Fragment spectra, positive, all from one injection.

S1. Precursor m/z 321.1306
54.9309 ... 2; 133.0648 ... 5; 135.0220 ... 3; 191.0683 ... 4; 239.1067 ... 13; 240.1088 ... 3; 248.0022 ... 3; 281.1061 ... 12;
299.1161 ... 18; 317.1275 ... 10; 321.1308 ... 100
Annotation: No annotation. It comes off at 3.1 min.

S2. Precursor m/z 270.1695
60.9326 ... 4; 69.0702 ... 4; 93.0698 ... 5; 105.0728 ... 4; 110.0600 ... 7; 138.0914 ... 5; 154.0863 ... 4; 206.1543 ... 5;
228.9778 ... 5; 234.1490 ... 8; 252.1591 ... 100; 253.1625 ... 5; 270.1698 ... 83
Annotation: Main product ions: 252.1591 C14H22NO3+, 234.1490 C14H20NO2+. Ion C14H24NO4+, likely [M+H]+ of C14H23NO4; structure open. It comes off at 3.1 min.
Possible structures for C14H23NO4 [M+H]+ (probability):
  0.28 O=C(O)CCCCCCCC(=O)C=CC=NCCO
  0.05 CCCCCCCC(=O)C1=C(O)C(CCO)NC1=O
  0.67 none of these

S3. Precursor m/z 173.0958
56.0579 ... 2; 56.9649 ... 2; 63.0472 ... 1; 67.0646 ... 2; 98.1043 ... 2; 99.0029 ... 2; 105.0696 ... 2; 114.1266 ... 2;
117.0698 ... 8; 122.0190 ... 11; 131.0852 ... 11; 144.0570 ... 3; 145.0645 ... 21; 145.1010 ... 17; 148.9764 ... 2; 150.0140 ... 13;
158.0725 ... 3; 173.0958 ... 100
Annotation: Peaks explained: 145.1010 C11H13+, 145.0645 C10H9O+. Composition C12H13O+; not identified further. It comes off at 3.2 min.

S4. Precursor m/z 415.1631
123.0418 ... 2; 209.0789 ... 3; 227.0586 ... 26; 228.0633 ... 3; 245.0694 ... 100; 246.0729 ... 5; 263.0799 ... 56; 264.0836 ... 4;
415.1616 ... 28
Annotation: Unknown. It comes off at 3.2 min.

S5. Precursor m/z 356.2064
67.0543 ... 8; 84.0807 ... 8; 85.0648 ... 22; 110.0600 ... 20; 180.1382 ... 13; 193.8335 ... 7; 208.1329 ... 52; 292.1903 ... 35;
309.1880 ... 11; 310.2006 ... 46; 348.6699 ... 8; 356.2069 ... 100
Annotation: Composition C18H30NO6+; not identified further. It comes off at 3.3 min.

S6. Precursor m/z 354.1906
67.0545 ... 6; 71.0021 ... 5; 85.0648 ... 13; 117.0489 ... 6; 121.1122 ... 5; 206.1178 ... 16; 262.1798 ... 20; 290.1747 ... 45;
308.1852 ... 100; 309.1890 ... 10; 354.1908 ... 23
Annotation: Ion C18H28NO6+, likely [M+H]+ of C18H27NO6; structure open. It comes off at 3.3 min.
Possible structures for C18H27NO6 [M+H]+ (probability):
  0.26 CCCCCCC1=C(CC(=O)O)C(=O)N(C(C(=O)O)C(C)CC)C1=O
  0.74 none of these

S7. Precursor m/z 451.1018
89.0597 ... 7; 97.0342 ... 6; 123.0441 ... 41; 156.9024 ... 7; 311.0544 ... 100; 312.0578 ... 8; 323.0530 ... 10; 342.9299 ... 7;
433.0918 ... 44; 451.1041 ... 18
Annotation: Ion C24H19O9+, likely [M+H]+ of C24H18O9; structure open. It comes off at 3.3 min.

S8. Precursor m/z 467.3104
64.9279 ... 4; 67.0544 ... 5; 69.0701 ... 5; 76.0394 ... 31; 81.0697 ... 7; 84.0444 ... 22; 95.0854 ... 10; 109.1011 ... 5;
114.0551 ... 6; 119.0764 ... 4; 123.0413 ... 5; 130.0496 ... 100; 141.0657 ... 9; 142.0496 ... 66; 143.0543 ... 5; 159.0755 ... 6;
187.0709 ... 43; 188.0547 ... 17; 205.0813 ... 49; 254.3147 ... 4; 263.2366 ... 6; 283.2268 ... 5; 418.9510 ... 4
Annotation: Ion C25H43N2O6+, likely [M+H]+ of C25H42N2O6; structure open. Likely class: Carboxylic acids and derivatives. It comes off at 5.4 min.

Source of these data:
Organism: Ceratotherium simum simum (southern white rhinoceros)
Instrument: Q Exactive
Run details: material: feces; setting: zoo; latitude and longitude as deposited: 32.88 N, 117.23 W; method: C18 reverse phase, positive ESI, Q Exactive; sex: female; health: healthy; extract: methanol-water (1:1)
Project: SD Zoo - Rhino fecal samples 2019
